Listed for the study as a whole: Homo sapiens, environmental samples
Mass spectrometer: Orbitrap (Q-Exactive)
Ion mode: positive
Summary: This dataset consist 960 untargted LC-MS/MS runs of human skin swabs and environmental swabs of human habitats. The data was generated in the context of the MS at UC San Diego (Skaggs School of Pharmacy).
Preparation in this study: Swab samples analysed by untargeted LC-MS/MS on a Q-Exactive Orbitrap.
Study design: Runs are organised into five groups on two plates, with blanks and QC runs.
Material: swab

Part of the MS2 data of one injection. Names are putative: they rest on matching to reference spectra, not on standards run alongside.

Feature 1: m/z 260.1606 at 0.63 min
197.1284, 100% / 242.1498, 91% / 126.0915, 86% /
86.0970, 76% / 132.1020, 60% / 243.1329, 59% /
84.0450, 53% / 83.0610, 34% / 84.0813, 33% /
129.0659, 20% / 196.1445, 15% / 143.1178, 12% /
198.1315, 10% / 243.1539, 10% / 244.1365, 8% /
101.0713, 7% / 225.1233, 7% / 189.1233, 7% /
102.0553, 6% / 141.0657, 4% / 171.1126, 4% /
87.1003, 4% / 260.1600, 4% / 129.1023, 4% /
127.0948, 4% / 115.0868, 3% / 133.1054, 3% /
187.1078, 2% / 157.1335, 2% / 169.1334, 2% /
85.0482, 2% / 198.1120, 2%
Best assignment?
Assigned ions: 243.1329 C11H19N2O4+, 242.1498 C11H20N3O3+, 197.1284 C10H17N2O2+, 132.1020 C6H14NO2+, 126.0915 C7H12NO+, 86.0970 C5H12N+. Likely formula C11H21N3O4 ([M+H]+, ion C11H22N3O4+). Class: Carboxylic acids and derivatives. (p = 0.97).
Structure candidates for C11H21N3O4 [M+H]+, most likely first: Gln-Ile, CCC(C)C(NC(=O)C(N)CCC(N)=O)C(=O)O (10%); Gln-Leu, CC(C)CC(NC(=O)C(N)CCC(N)=O)C(=O)O (6%); something else (84%)

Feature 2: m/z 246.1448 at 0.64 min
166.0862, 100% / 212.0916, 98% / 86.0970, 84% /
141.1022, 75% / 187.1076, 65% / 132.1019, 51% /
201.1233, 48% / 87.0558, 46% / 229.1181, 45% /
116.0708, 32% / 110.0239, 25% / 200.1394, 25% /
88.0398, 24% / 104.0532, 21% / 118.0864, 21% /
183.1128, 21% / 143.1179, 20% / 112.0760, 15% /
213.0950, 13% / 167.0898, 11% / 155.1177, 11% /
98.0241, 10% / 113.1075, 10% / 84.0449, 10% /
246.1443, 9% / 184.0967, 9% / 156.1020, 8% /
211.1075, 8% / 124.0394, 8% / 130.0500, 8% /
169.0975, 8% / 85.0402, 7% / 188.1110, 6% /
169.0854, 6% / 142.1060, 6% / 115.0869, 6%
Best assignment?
Fragment formulas: 201.1233 C9H17N2O3+, 187.1076 C8H15N2O3+, 166.0862 C9H12NO2+, 141.1022 C7H13N2O+, 132.1019 C6H14NO2+, 86.0970 C5H12N+. Likely formula C10H19N3O4 ([M+H]+, ion C10H20N3O4+). Class: Carboxylic acids and derivatives. (p = 0.95).
Structure candidates for C10H19N3O4 [M+H]+, most likely first: Asparaginyl-Isoleucine, CCC(C)C(NC(=O)C(N)CC(N)=O)C(=O)O (18%); Asn-Leu, CC(C)CC(NC(=O)C(N)CC(N)=O)C(=O)O (4%); something else (78%)

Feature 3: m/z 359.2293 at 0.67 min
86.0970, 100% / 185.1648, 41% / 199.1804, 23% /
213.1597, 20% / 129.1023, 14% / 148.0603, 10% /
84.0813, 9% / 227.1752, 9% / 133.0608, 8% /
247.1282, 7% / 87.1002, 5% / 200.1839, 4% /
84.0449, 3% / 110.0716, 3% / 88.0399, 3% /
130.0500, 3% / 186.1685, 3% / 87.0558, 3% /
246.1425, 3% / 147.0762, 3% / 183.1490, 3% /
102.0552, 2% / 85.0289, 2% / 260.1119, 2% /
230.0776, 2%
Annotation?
Likely formula C16H30N4O5 ([M+H]+, ion C16H31N4O5+). Class: Polypeptides. (p = 0.95)

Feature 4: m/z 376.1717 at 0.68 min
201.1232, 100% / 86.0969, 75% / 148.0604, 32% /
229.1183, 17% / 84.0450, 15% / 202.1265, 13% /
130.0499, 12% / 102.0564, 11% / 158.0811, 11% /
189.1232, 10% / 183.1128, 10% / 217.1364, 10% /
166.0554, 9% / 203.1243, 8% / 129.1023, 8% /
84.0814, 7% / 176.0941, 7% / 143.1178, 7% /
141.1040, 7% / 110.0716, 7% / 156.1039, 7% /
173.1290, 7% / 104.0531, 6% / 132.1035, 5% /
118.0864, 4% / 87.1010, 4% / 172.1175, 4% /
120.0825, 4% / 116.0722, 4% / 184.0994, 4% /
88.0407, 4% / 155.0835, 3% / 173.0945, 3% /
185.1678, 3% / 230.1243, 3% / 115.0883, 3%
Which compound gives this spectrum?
Fragment formulas: 229.1183 C10H17N2O4+, 201.1232 C9H17N2O3+, 148.0604 C5H10NO4+, 86.0969 C5H12N+. Likely formula C15H25N3O8 ([M+H]+, ion C15H26N3O8+). (p = 0.94).
Structure candidates for C15H25N3O8 [M+H]+, most likely first: Asp-Ile-Glu, CCC(C)C(NC(=O)C(N)CC(=O)O)C(=O)NC(CCC(=O)O)C(=O)O (7%); Asp-Leu-Glu, CC(C)CC(NC(=O)C(N)CC(=O)O)C(=O)NC(CCC(=O)O)C(=O)O (5%); something else (88%)

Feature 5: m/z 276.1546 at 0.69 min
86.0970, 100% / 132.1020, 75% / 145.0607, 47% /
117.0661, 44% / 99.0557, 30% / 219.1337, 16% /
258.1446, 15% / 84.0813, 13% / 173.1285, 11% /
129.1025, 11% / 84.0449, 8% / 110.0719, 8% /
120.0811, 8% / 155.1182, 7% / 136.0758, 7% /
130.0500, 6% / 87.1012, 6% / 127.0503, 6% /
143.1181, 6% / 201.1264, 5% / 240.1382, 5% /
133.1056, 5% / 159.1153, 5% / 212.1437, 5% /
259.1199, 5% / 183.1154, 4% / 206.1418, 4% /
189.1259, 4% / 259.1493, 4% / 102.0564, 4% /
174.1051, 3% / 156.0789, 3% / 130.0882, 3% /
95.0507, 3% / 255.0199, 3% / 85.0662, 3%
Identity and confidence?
Assigned ions: 132.1020 C6H14NO2+, 86.0970 C5H12N+. Likely formula C11H21N3O5 ([M+H]+, ion C11H22N3O5+). Class: Carboxylic acids and derivatives. (p = 0.99)

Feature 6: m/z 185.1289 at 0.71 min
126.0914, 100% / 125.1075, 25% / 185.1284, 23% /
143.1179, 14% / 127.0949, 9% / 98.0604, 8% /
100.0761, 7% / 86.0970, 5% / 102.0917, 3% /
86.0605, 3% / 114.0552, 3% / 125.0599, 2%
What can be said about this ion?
Ion formula C9H17N2O2+; adduct and structure open. (p = 0.99)

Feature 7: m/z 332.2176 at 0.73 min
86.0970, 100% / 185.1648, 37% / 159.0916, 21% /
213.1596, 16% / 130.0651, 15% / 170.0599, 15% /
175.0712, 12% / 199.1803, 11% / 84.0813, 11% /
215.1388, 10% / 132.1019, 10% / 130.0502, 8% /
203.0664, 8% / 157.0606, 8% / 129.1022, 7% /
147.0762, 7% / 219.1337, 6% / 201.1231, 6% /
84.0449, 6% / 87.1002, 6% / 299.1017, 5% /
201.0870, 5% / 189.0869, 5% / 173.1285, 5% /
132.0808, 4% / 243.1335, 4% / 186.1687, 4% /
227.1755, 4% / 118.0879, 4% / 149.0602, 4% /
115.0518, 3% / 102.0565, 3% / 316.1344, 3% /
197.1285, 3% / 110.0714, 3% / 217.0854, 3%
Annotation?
Fragments: 213.1596 C11H21N2O2+, 185.1648 C10H21N2O+, 159.0916 C10H11N2+, 86.0970 C5H12N+. Likely formula C15H29N3O5 ([M+H]+, ion C15H30N3O5+). (p = 0.95)

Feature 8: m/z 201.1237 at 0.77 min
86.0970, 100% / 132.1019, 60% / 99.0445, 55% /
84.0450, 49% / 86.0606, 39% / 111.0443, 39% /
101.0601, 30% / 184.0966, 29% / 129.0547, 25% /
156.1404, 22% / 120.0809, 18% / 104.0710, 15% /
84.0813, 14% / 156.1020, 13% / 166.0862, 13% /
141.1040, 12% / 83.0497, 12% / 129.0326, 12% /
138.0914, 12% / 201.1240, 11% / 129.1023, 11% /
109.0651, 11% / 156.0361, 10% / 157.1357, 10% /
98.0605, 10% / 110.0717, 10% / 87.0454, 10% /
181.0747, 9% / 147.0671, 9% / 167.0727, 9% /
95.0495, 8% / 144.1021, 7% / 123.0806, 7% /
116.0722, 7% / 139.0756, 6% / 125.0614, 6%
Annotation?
Assigned ions: 132.1019 C6H14NO2+, 111.0443 C6H7O2+, 99.0445 C5H7O2+, 86.0970 C5H12N+, 86.0606 C4H8NO+, 84.0450 C4H6NO+. Ion formula probably C9H17N2O3+. (p = 0.81)

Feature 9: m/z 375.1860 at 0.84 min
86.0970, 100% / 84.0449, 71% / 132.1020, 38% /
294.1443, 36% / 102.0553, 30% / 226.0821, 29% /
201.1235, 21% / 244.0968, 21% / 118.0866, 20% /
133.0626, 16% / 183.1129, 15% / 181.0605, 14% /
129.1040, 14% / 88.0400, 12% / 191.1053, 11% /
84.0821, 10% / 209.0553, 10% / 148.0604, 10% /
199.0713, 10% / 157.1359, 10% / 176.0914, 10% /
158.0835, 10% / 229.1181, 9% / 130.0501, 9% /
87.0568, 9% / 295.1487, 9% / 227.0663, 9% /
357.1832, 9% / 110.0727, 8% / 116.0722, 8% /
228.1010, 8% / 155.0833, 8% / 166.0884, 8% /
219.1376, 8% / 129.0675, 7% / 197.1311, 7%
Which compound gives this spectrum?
Likely formula C15H26N4O7 ([M+H]+, ion C15H27N4O7+). Class: Polypeptides. (p = 0.95)

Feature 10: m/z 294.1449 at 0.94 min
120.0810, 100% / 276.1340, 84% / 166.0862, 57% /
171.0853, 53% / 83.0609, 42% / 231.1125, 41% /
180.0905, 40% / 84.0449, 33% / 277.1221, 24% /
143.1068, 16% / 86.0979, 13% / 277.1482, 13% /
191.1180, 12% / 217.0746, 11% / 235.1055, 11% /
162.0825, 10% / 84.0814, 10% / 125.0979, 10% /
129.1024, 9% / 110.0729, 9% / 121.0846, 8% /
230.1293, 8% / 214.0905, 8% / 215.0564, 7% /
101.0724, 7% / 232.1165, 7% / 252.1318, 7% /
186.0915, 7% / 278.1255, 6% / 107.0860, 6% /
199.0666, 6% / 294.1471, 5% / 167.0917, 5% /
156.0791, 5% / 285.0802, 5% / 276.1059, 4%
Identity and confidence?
Assigned ions: 276.1340 C14H18N3O3+, 166.0862 C9H12NO2+, 120.0810 C8H10N+. Likely formula C14H19N3O4 ([M+H]+, ion C14H20N3O4+). Class: Carboxylic acids and derivatives. (p = 0.95).
Structure candidates for C14H19N3O4 [M+H]+, most likely first: Gln-Phe, NC(=O)CCC(N)C(=O)NC(Cc1ccccc1)C(=O)O (38%); something else (62%)

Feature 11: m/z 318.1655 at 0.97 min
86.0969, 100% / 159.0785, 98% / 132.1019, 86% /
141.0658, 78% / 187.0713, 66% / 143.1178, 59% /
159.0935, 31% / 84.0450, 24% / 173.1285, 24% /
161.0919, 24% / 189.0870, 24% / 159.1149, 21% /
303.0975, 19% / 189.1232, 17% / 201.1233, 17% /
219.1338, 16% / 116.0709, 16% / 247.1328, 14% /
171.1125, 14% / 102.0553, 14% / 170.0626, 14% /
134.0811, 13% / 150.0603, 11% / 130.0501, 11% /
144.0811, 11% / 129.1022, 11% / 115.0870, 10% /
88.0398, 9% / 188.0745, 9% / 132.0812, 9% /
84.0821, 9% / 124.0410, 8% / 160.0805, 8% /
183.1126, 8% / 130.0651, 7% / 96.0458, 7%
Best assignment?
Likely formula C13H23N3O6 ([M+H]+, ion C13H24N3O6+). (p = 0.96)

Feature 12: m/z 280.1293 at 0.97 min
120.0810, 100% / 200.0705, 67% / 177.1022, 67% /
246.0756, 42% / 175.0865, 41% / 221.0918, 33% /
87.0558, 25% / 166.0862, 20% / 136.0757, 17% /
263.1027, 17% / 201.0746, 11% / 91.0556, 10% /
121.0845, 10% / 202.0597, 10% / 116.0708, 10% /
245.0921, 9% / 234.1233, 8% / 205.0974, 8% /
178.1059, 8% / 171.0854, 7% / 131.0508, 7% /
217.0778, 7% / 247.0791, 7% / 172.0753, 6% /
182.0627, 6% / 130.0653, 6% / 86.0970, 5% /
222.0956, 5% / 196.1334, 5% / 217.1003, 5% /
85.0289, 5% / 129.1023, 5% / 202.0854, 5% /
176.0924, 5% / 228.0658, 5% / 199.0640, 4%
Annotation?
Main product ions: 200.0705 C12H10NO2+, 177.1022 C10H13N2O+, 175.0865 C10H11N2O+, 120.0810 C8H10N+. C13H17N3O4, [M+H]+: asparaginyl-phenylalanine or an isomer (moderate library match). NC(=O)CC(N)C(=O)NC(Cc1ccccc1)C(=O)O. Compound class: Organic acids and derivatives > Carboxylic acids and derivatives.

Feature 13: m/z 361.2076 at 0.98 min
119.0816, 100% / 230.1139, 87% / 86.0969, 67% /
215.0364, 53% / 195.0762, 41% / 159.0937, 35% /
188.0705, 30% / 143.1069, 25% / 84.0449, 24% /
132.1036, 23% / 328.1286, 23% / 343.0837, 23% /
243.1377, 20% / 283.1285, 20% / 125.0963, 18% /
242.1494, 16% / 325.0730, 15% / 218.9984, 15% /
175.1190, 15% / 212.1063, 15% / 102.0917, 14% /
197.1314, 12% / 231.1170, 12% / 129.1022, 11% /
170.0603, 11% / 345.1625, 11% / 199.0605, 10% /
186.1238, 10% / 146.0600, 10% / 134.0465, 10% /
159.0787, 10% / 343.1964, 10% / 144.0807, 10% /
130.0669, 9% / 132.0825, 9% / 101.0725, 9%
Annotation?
Assigned ions: 230.1139 C9H16N3O4+, 119.0816 C4H11N2O2+. Likely formula C15H28N4O6 ([M+H]+, ion C15H29N4O6+). (p = 0.96)

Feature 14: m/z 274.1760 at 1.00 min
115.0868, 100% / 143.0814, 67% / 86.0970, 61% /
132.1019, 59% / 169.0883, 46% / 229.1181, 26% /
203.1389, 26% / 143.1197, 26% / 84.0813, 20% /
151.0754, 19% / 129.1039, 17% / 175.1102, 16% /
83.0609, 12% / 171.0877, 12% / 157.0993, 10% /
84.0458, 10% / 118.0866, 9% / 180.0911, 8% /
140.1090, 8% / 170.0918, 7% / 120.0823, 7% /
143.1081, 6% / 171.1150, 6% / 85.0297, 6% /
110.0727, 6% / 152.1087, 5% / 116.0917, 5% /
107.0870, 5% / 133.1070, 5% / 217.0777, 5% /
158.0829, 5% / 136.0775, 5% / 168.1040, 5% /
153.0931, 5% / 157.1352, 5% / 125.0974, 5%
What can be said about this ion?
Fragments: 143.0814 C6H11N2O2+, 115.0868 C5H11N2O+, 86.0970 C5H12N+. Likely formula C12H23N3O4 ([M+H]+, ion C12H24N3O4+). (p = 0.96)

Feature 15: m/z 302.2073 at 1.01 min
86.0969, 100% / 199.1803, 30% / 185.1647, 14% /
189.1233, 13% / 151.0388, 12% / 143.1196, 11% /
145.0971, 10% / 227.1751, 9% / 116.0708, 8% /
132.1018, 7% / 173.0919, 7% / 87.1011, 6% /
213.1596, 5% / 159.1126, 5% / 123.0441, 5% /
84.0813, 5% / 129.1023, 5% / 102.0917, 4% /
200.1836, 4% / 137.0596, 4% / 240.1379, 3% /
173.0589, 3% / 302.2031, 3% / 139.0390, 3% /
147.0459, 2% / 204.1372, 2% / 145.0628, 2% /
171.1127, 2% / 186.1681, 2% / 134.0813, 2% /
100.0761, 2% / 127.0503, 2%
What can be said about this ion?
Peaks explained: 199.1803 C11H23N2O+, 189.1233 C8H17N2O3+, 185.1647 C10H21N2O+, 151.0388 C8H7O3+, 145.0971 C6H13N2O2+, 86.0969 C5H12N+. Likely formula C14H27N3O4 ([M+H]+, ion C14H28N3O4+). (p = 0.94)

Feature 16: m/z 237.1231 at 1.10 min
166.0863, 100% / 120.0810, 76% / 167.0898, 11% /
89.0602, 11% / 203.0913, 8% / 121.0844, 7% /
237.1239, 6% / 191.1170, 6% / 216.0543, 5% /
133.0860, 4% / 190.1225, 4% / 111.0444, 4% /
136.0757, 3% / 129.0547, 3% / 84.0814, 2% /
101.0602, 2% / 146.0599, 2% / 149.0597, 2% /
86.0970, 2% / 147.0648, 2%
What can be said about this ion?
Main product ions: 166.0863 C9H12NO2+, 120.0810 C8H10N+. Ion formula C12H17N2O3+; adduct and structure open. Class: Carboxylic acids and derivatives. (p = 1.00).
Structure candidates for C12H16N2O3 [M+H]+, most likely first: Ala-phe, CC(N)C(=O)NC(Cc1ccccc1)C(=O)O (29%); 2-(ethylcarbamoylamino)-3-phenylpropanoic acid, CCNC(=O)NC(Cc1ccccc1)C(=O)O (8%); beta-Ala-Phe, NCCC(=O)NC(Cc1ccccc1)C(=O)O (3%); something else (60%)

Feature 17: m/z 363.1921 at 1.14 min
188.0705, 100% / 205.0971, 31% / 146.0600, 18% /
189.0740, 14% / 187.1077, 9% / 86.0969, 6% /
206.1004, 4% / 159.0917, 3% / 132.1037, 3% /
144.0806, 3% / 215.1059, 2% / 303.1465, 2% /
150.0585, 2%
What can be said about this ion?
Assigned ions: 205.0971 C11H13N2O2+, 188.0705 C11H10NO2+, 159.0917 C10H11N2+, 146.0600 C9H8NO+. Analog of Trp-C7:0 (CCCCCCC(=O)NC(Cc1c[nH]c2ccccc12)C(=O)O); mass difference +46.0055, +CH2O2. Ion C19H27N2O5+, neutral C19H26N2O5. The scaffold is a hypothesis.

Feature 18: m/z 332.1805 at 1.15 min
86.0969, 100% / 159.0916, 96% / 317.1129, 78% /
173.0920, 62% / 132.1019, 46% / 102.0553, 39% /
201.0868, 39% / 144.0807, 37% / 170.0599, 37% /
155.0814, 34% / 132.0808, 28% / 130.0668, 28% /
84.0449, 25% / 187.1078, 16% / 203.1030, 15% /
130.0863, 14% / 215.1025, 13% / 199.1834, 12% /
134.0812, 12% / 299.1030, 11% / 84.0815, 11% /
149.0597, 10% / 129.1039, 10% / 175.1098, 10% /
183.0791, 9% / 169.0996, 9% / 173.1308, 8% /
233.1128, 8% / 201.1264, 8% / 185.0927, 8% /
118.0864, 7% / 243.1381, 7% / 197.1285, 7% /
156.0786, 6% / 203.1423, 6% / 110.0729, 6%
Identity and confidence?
Peaks explained: 173.0920 C7H13N2O3+, 159.0916 C10H11N2+, 86.0969 C5H12N+. Likely formula C14H25N3O6 ([M+H]+, ion C14H26N3O6+). (p = 0.98)
